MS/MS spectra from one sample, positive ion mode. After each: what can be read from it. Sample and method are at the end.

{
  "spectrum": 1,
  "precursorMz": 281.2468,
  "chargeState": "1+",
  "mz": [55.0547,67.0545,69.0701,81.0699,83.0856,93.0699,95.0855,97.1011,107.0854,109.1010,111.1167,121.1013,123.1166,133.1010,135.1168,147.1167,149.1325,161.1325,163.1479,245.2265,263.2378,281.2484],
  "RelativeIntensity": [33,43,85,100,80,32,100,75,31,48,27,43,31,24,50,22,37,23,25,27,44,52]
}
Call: The ion is C18H33O2+. Likely class: Fatty Acyls. Confidence 1.00. tR 388 s.

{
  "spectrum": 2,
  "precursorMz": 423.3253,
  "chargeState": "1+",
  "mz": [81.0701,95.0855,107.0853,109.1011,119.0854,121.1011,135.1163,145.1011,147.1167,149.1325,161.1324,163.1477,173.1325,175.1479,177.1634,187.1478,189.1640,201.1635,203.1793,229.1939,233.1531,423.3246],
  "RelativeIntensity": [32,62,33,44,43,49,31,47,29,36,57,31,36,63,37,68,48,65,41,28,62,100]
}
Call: The ion is C29H43O2+. Confidence 1.00. tR 388 s.

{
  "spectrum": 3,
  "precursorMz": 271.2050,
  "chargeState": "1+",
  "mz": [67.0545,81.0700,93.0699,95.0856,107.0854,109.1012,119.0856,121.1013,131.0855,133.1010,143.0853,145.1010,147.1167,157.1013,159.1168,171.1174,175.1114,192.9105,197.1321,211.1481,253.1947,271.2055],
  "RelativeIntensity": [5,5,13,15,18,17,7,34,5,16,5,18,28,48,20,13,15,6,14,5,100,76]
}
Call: The ion is C19H27O+. Likely class: Steroids and steroid derivatives. Confidence 1.00. tR 389 s.

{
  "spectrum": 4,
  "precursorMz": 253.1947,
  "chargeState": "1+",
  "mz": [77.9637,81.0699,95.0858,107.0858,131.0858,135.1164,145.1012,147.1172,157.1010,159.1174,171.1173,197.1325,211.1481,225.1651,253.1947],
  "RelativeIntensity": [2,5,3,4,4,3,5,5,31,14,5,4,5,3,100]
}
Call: The ion is C19H25+. Confidence 1.00. tR 389 s.

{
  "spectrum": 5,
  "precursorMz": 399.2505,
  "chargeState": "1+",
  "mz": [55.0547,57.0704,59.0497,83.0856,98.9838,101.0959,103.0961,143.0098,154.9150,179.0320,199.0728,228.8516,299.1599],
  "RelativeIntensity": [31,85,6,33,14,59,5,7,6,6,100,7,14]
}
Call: Fragment formulas: 199.0728 C6H16O5P+, 101.0959 C6H13O+, 98.9838 H4O4P+, 83.0856 C6H11+, 57.0704 C4H9+, 55.0547 C4H7+. Tri(butoxyethyl)phosphate, CCCCOCCOP(=O)(OCCOCCCC)OCCOCCCC; C18H39O7P, [M+H]+. No standard was run. Likely class: Organic phosphoric acids and derivatives. Confidence 0.97. tR 391 s.
Chance of each structure for C18H39O7P [M+H]+: Tri(butoxyethyl)phosphate, CCCCOCCOP(=O)(OCCOCCCC)OCCOCCCC: 0.97; none of these: 0.03

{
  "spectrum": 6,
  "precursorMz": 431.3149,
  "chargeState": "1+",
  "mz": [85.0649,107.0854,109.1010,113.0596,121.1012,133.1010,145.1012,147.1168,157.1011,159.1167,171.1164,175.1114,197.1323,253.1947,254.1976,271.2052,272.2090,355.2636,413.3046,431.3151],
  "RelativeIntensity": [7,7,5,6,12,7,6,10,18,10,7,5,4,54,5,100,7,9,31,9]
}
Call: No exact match. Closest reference: diosgenin, CC1CCC2(OC1)OC1CC3C4CC=C5CC(O)CCC5(C)C4CCC3(C)C1C2C ([M+H]+ 415.3207), shifted by +15.9949 (+O). Ion C27H43O4+, neutral C27H42O4. Probably an extra oxygen (hydroxylated or oxidized form); the site is not known. The formula is firmer than the structure. tR 392 s.

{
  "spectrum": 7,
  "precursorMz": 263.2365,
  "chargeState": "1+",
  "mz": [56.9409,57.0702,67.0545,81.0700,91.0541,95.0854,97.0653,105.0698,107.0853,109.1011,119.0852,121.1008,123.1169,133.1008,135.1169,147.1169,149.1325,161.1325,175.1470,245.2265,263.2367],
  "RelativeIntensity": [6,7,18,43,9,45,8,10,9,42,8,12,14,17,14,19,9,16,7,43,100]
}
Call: The ion is C18H31O+. Likely class: Fatty Acyls. Confidence 1.00. tR 392 s.

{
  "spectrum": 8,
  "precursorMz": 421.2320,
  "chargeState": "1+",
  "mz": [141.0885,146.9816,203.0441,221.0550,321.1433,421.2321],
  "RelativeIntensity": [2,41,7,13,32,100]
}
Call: C18H39NaO7P+; most likely C18H39O7P as [M+Na]+. No structure assigned. Likely class: Organic phosphoric acids and derivatives. Confidence 1.00. tR 394 s.
Chance of each structure for C18H39O7P [M+Na]+: Tri(butoxyethyl)phosphate, CCCCOCCOP(=O)(OCCOCCCC)OCCOCCCC: 0.17; none of these: 0.83

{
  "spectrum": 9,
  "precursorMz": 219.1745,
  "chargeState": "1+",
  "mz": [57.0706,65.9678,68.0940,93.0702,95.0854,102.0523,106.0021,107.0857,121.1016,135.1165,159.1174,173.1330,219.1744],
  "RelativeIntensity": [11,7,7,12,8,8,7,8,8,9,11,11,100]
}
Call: The ion is C15H23O+. Confidence 1.00. tR 398 s.
Chance of each structure for C15H22O [M+H]+: Turmerone, CC(C)=CC(=O)CC(C)C1=CCC(C)=CC1: 0.16; CC1(C)C2CC=C(CC3CCCC3=O)C1C2: 0.09; CC1CCC(=O)C2C=CC3C(C3(C)C)C12C: 0.07; none of these: 0.68

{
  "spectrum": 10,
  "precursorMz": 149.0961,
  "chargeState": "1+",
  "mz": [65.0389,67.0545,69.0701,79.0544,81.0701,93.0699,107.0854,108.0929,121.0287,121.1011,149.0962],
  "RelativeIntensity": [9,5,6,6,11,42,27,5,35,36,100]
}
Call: The ion is C10H13O+. Confidence 1.00. tR 401 s.

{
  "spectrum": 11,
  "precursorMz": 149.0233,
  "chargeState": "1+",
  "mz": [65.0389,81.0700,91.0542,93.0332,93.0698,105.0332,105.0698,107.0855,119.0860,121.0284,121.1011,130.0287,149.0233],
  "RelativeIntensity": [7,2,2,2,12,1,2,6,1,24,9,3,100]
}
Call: The ion is C8H5O3+. Confidence 1.00. tR 402 s.

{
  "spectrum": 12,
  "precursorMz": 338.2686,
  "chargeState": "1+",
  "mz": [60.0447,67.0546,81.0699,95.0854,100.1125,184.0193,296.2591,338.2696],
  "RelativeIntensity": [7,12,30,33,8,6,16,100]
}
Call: Main product ions: 296.2591 C18H34NO2+, 95.0854 C7H11+, 81.0699 C6H9+. The ion is C20H36NO3+. Confidence 0.99. tR 411 s.

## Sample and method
Source: Mus musculus
Mass spectrometer: Q Exactive
This injection: extract: methanol-water (1:1); method: C18 reverse phase, positive mode, Q Exactive; strain: C57BL/6N; treatment: BBS (control); time: post stress; material: stool; latitude and longitude as deposited: 42.06 N, 87.67 W; sleep: sleep deprivation
Project: ONR Primary - Stool
Keywords: sleep, GNPS, ONR, Stool, Metabolomics
